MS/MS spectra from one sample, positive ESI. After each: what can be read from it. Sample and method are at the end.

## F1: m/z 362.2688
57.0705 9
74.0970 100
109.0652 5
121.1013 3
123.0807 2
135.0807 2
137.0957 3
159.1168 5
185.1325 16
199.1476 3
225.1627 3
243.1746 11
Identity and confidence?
Peaks explained: 243.1746 C17H23O+, 185.1325 C14H17+, 74.0970 C4H12N+. Ion formula C22H36NO3+; adduct and structure open. (p = 1.00). Observed at 663 s.

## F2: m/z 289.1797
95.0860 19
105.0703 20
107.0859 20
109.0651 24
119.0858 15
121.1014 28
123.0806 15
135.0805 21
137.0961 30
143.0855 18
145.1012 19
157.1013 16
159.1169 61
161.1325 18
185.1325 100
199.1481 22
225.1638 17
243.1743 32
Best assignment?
Ion formula C18H25O3+; adduct and structure open. (p = 1.00). Observed at 663 s.
Structure candidates for C18H24O3 [M+H]+, most likely first: CC(=O)C=CC=C(C)C=CC1=C(C)CCCC1(C)C(=O)O (in silico): 0.10 | CC1C=C2C3C(CCC2(C)C)OC(=O)C32CCC(=O)C12C: 0.05 | other: 0.85

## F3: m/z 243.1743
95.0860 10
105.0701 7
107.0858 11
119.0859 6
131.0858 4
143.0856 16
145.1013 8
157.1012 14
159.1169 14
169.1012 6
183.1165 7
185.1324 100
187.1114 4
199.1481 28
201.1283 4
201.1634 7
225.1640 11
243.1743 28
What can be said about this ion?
Ion formula C17H23O+; adduct and structure open. May be an in-source fragment. (p = 0.99) Co-elutes with F2, which gives this ion as a fragment: possibly formed in the source. Observed at 664 s.

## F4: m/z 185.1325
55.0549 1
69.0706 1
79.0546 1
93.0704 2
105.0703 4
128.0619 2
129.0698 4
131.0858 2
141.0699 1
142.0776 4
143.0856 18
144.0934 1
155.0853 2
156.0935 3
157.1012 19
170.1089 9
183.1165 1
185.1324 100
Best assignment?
Ion formula C14H17+; adduct and structure open. May be an in-source fragment. (p = 1.00) Co-elutes with F1, which gives this ion as a fragment: possibly formed in the source. Observed at 664 s.

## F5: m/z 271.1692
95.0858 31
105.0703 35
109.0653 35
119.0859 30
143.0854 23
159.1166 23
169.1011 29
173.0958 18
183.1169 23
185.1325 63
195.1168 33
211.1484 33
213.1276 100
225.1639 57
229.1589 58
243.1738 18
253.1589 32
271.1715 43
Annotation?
Ion formula C18H23O2+; adduct and structure open. (p = 0.99). Observed at 664 s.

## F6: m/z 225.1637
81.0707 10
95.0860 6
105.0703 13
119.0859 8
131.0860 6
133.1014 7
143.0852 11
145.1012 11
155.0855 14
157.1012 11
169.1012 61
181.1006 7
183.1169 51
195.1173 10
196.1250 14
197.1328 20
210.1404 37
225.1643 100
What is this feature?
Fragments: 183.1169 C14H15+, 169.1012 C13H13+. Ion formula C17H21+; adduct and structure open. May be an in-source fragment. (p = 1.00) Co-elutes with F2, which gives this ion as a fragment: possibly formed in the source. Observed at 665 s.

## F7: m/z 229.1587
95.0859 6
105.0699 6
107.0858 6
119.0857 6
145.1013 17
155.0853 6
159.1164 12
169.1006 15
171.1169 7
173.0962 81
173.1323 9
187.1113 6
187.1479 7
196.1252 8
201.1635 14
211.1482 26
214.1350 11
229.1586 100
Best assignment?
Ion formula C16H21O+; adduct and structure open. (p = 1.00). Observed at 666 s.

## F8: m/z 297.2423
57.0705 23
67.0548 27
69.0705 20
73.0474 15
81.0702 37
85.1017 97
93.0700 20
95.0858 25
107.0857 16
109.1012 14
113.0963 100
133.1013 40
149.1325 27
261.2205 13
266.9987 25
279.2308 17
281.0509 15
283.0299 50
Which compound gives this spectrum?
Ion formula C18H33O3+; adduct and structure open. (p = 1.00). Observed at 669 s.

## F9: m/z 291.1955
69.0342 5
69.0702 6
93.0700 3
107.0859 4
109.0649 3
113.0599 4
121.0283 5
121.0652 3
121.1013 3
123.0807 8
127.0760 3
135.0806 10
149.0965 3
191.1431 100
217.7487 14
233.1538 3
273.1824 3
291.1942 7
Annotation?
Ion formula C18H27O3+; adduct and structure open. (p = 0.99). Observed at 673 s.

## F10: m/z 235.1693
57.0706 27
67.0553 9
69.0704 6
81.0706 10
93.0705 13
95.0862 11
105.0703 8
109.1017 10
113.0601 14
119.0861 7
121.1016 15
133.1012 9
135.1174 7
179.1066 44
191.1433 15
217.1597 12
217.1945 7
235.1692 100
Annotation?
Ion formula C15H23O2+; adduct and structure open. (p = 1.00). Observed at 675 s.
Structure candidates for C15H22O2 [M+H]+, most likely first: Valerenic acid, CC(=CC1CCC(C)C2CCC(C)=C12)C(=O)O: 0.20 | 3,7,11-trimethyldodeca-2,4,6,10-tetraenoic acid, CC(C)=CCCC(C)=CC=CC(C)=CC(=O)O: 0.06 | other: 0.74

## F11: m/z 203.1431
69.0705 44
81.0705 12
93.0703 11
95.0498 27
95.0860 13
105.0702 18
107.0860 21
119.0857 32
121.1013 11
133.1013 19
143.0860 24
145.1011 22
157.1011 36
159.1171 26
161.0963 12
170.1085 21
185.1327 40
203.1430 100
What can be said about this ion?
Fragment formulas: 185.1327 C14H17+, 157.1011 C12H13+, 119.0857 C9H11+, 69.0705 C5H9+. Ion formula C14H19O+; adduct and structure open. (p = 1.00). Observed at 680 s.

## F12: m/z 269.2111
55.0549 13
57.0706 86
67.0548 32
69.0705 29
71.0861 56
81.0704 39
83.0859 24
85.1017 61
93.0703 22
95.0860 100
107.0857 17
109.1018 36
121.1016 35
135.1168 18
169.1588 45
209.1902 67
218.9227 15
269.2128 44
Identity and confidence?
Assigned ions: 95.0860 C7H11+, 57.0706 C4H9+. Ion formula C16H29O3+; adduct and structure open. (p = 1.00). Observed at 681 s.

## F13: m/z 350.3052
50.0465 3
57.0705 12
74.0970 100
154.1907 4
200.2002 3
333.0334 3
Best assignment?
Ion formula C22H40NO2+; adduct and structure open. (p = 0.98). Observed at 683 s.

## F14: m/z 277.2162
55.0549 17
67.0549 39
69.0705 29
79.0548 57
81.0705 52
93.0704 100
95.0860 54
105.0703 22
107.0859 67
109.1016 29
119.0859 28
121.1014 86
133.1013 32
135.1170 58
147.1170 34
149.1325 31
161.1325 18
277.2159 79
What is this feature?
Ion formula C18H29O2+; adduct and structure open. (p = 1.00). Observed at 683 s.

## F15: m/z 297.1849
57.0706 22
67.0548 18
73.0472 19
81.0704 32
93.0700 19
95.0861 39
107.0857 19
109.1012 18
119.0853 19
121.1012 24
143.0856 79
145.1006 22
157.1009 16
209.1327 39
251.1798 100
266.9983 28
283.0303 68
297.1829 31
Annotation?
Ion formula C20H25O2+; adduct and structure open. (p = 0.99). Observed at 686 s.

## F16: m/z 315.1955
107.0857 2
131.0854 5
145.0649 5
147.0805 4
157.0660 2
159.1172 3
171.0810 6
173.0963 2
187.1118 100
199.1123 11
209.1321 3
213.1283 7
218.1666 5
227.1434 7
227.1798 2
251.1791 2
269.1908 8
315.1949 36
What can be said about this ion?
Level 2: 1,4a-dimethyl-9-oxo-7-propan-2-yl-3,4,10,10a-tetrahydro-2H-phenanthrene-1-carboxylic acid | C20H26O3 | [M+H]+ | CC(C)c1ccc2c(c1)C(=O)CC1C(C)(C(=O)O)CCCC21C. Belongs to Lipids and lipid-like molecules > Prenol lipids. Observed at 687 s.

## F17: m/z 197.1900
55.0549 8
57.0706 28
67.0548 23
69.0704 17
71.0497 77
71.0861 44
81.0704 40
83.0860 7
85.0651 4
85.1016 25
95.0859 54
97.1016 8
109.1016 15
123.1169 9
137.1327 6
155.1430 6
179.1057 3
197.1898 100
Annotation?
Ion formula C13H25O+; adduct and structure open. May be an in-source fragment. (p = 1.00). Observed at 690 s.

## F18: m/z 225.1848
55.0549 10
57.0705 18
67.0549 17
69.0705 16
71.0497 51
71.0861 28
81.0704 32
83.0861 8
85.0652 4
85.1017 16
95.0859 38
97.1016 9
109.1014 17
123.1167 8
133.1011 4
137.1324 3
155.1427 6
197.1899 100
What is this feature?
Ion formula C14H25O2+; adduct and structure open. (p = 1.00). Observed at 690 s.

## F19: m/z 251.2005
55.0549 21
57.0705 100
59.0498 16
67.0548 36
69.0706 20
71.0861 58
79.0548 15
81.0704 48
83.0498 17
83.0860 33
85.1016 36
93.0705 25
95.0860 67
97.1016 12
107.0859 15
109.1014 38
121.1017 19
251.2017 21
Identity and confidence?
Fragment formulas: 109.1014 C8H13+, 95.0860 C7H11+, 85.1016 C6H13+, 81.0704 C6H9+, 71.0861 C5H11+, 57.0705 C4H9+. Ion formula C16H27O2+; adduct and structure open. (p = 1.00). Observed at 693 s.

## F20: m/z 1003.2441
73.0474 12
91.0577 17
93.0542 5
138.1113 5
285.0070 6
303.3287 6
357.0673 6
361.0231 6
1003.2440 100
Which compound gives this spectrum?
No annotation. Observed at 693 s.

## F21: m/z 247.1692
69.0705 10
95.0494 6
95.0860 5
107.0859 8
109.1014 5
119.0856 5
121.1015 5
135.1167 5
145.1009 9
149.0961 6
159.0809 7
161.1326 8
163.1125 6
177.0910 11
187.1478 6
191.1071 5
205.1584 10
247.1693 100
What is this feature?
Fragments: 205.1584 C14H21O+, 177.0910 C11H13O2+, 69.0705 C5H9+. Ion formula C16H23O2+; adduct and structure open. (p = 0.99). Observed at 694 s.

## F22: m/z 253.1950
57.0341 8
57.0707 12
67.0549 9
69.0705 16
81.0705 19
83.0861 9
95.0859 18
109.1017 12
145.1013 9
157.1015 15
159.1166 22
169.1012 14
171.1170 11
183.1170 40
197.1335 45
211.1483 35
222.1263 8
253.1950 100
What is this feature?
Ion formula C19H25+; adduct and structure open. (p = 1.00). Observed at 697 s.

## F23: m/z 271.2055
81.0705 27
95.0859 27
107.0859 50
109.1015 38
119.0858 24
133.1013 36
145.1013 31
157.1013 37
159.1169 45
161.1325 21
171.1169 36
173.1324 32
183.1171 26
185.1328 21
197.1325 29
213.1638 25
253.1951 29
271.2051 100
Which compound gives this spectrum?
Ion formula C19H27O+; adduct and structure open. (p = 0.99). Observed at 698 s.

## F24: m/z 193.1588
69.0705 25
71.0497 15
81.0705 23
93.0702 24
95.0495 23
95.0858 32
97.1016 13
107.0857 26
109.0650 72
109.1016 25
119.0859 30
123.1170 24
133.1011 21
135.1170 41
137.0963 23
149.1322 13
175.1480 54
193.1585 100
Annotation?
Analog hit: 12-Hydroxy lauric acid | O=C(O)CCCCCCCCCCCO | [M+H-2H2O]+ | delta +12.0000 | +C. 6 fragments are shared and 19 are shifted. Ion formula C13H21O+. The link is tentative. Observed at 698 s.

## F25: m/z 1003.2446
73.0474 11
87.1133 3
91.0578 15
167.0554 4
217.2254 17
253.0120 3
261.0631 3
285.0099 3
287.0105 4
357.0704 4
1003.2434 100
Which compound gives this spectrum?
No confident match or formula. Observed at 699 s.

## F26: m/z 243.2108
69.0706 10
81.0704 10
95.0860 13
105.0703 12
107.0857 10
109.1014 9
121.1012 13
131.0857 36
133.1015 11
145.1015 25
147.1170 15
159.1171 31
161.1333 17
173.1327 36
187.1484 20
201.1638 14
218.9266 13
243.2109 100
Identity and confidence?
Ion formula C18H27+; adduct and structure open. (p = 1.00). Observed at 699 s.
Structure candidates for C18H28O [M+H-H2O]+, most likely first: CCC=CCC=CCC=CC=CC(O)CC=CCC (in silico): 0.04 | CCC=CCC=CC=CC(O)CC=CCC=CCC (in silico): 0.03 | CCC=CCC=CCC=CCC=CC=CC(O)CC (in silico): 0.03 | other: 0.90

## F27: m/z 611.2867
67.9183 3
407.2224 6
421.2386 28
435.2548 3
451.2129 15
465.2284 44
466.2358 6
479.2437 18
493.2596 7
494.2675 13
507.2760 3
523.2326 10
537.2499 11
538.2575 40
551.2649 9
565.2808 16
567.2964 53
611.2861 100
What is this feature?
Fragments: 567.2964 C34H39N4O4+, 565.2808 C34H37N4O4+, 551.2649 C33H35N4O4+, 537.2499 C32H33N4O4+, 479.2437 C29H35O6+, 466.2358 C26H32N3O5+. C35H39N4O6+; most likely C35H38N4O6 as [M+H]+. No structure assigned. Class: Tetrapyrroles and derivatives. (p = 0.97). Observed at 700 s.
Structure candidates for C35H38N4O6 [M+H]+, most likely first: CCC1=C(C)C2=NC1=CC1=NC(=C(CC(=O)OC)C3=NC(=CC4=NC(=C2)C(CC)=C4C)C(C)C3CCC(=O)O)C(C(=O)O)=C1C (in silico): 0.06 | CCC1c2cc3[nH]c4c(c3C)C(=O)C(C(=O)O)c4c3nc(cc4[nH]c(cc(n2)C1C)c(C(C)=O)c4C)C(C)C3CCC(=O)OC: 0.06 | other: 0.88

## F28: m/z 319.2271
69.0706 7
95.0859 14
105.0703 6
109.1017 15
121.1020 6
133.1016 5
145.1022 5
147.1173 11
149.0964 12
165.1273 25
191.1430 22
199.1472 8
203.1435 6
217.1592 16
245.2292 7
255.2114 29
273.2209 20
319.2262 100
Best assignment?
Main product ions: 255.2114 C19H27+, 191.1430 C13H19O+, 165.1273 C11H17O+. C20H31O3+; most likely C20H30O3 as [M+H]+. No structure assigned. Class: Prenol lipids. (p = 0.90). Observed at 703 s.

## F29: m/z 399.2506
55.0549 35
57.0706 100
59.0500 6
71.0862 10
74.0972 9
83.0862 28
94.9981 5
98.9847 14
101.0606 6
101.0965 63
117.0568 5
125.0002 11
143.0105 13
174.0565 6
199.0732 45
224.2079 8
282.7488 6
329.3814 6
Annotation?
Assigned ions: 101.0965 C6H13O+, 57.0706 C4H9+. Tri(butoxyethyl)phosphate, C18H39O7P, [M+H]+, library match (level 2). SMILES CCCCOCCOP(=O)(OCCOCCCC)OCCOCCCC. Observed at 704 s.

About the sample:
Source: Synechocystis sp. PCC 6803 substr. GT-T
Acquired on: Q Exactive HF
Setting: shaking flask culture
Extract: solid phase extraction
Material: culture supernatant
Dataset: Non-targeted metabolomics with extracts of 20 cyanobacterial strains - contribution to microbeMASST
